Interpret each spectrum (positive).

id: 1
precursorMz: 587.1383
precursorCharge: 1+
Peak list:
(283.061 5) (C16H11O5+)
(313.067 12) (C15H14NaO6+)
(314.074 3)
(335.052 8) (C17H12NaO6+)
(337.079 4)
(369.024 7)
(377.042 3)
(387.038 13)
(399.035 4) (C19H11O10+ (loss of C7H17NaO4))
(405.049 6)
(410.989 3)
(417.046 6) (C19H13O11+ (loss of C7H15NaO3))
(429.055 3)
(433.110 5) (C19H22NaO10+ (loss of C7H6O4))
(437.083 19) (C21H18NaO9+ (loss of C5H10O5))
(438.087 7)
(455.024 3)
(455.096 36)
(458.092 3)
(467.093 4) (C22H20NaO10+ (loss of C4H8O4))
(489.073 5)
(518.113 6)
(518.612 3)
(565.157 4)
(584.128 27)
(584.633 19)
(585.129 9)
(587.136 100)
Result: Ion C26H28NaO14+, likely [M+Na]+ of C26H28O14; structure open. Estimated probability 0.98. Observed at 2.3 min.

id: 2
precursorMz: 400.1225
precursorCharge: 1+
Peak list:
(134.060 58) (C8H8NO+)
(135.065 5)
(152.070 100) (C8H10NO2+)
(153.076 12)
Result: Ion C17H22NO10+, likely [M+H]+ of C17H21NO10; structure open. Estimated probability 0.97. Observed at 2.9 min.
Possible structures for C17H21NO10 [M+H]+ (probability): 14% CNc1ccccc1C(=O)OC1OC(COC(=O)CC(=O)O)C(O)C(O)C1O (in silico); 86% none of these

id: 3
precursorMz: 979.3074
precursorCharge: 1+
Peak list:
(175.038 10)
(207.064 100) (C11H11O4+)
(208.067 10)
(303.085 10) (C16H15O6+)
(353.122 6) (C17H21O8+)
(369.118 23) (C17H21O9+)
(465.137 6) (C22H25O11+)
(515.184 4) (C34H27O5+)
(799.250 4) (C32H47O23+ (loss of C13H8O))
(817.267 5) (C43H45O16+ (loss of C2H10O8))
Result: Ion C45H55O24+, likely [M+H]+ of C45H54O24; structure open. Estimated probability 0.96. Observed at 3.0 min.

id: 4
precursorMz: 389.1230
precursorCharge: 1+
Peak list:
(153.998 2)
(165.019 2)
(191.071 2) (C11H11O3+ (loss of C9H10O5))
(199.020 2)
(217.049 3) (C12H9O4+ (loss of C8H12O4))
(234.093 2)
(260.916 3)
(287.054 2) (C15H11O6+ (loss of C5H10O2))
(292.013 3)
(299.053 4)
(299.874 2)
(299.900 2)
(313.068 6)
(315.057 2)
(316.059 2)
(322.048 2)
(326.042 2)
(329.064 2) (C17H13O7+ (loss of C3H8O))
(341.064 4) (C18H13O7+ (loss of C2H8O))
(344.053 7)
(345.059 5) (C17H13O8+ (loss of C3H8))
(359.076 39) (C18H15O8+ (loss of C2H6))
(360.081 8)
(365.060 2)
(374.064 2)
(374.100 16) (C19H18O8+•)
(375.107 2) (C19H19O8+ (loss of CH2))
(389.124 100) (precursor)
Result: Ion C20H21O8+, likely [M+H]+ of C20H20O8; structure open. Estimated probability 0.90. Observed at 4.6 min.

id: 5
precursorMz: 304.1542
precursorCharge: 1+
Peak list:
(81.031 12)
(157.105 4)
(177.053 5)
(189.055 10) (C11H9O3+ (loss of C6H13NO))
(205.052 7)
(217.047 9)
(243.168 7)
(259.096 100) (C15H15O4+ (loss of C2H7N))
(260.097 17)
(272.066 15)
(280.096 5)
(281.074 14)
(286.068 7)
(290.083 29)
(291.074 7)
(302.088 4)
Result: Ion formula C17H22NO4+; adduct and structure open. Estimated probability 0.91. Observed at 6.2 min.

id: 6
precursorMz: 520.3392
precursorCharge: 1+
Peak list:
(95.089 5)
(125.000 26) (C2H6O4P+)
(125.998 5)
(164.161 4)
(173.016 6)
(184.072 100) (C9H12O4+•)
(185.073 8)
(251.095 6)
(255.019 4)
(265.086 8)
(275.088 5)
(331.902 6)
(337.263 6)
(338.278 4)
(388.095 4)
(393.204 5) (C18H34O7P+ (loss of C8H17N))
(406.087 5)
(406.191 4)
(430.838 5)
(459.536 5)
(460.274 5)
(463.825 5)
(464.161 8)
(498.495 6)
(503.843 5)
(507.494 12)
(508.000 4)
(520.341 77) (precursor)
Result: Ion formula C26H51NO7P+; adduct and structure open. Estimated probability 0.98. Observed at 6.8 min.

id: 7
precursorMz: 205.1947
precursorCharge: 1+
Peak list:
(81.069 8) (C6H9+ (loss of C9H16))
(82.073 6)
(84.959 9)
(93.070 17) (C7H9+ (loss of C8H16))
(95.085 18) (C7H11+ (loss of C8H14))
(97.101 5) (C7H13+ (loss of C8H12))
(109.103 8)
(114.862 7)
(121.101 100) (C9H13+ (loss of C6H12))
(122.103 10)
(123.115 16)
(125.987 9)
(148.093 7)
(149.111 7)
(149.131 16) (C11H17+ (loss of C4H8))
(151.137 8)
(158.056 5)
(161.038 6)
(163.943 6)
(173.045 11)
(182.050 16)
(193.058 7)
(193.100 5)
(195.048 11)
(202.070 10)
(205.194 98) (precursor)
Result: Ion formula C15H25+; adduct and structure open. Estimated probability 1.00. Observed at 7.7 min.

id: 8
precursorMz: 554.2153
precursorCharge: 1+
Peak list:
(201.056 2) (C9H10FO4+)
(254.040 2)
(255.055 3)
(268.053 3)
(280.064 3)
(307.087 2) (C18H12FN2O2+)
(308.051 3)
(310.074 2)
(310.108 32)
(311.107 7)
(312.115 2)
(323.072 2) (C11H11N6O6+)
(338.102 37)
(339.103 10)
(340.109 3)
(357.902 2)
(372.379 2)
(456.820 2)
(461.219 2)
(480.146 2)
(501.480 2)
(506.161 2)
(510.211 2) (C24H28N7O6+ (loss of C2HF))
(536.205 3) (C26H27FN7O5+ (loss of H2O))
(537.208 2)
(540.016 2)
(552.237 2)
(554.218 100) (precursor)
Result: Best formula C26H28FN7O6 as [M+H]+; not identified further. Observed at 8.5 min.

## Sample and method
Organism: Citrus sinensis
Instrument: maXis 4G
Study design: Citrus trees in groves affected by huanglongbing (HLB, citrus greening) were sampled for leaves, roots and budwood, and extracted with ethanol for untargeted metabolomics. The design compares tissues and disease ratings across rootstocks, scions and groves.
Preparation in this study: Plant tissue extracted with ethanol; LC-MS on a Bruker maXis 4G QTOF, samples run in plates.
Run details: strain: Parson Brown; genotype: rootstock: Sour Orange; hlb disease rating: 1.5; health: Survivor; material: Leaf
Dataset: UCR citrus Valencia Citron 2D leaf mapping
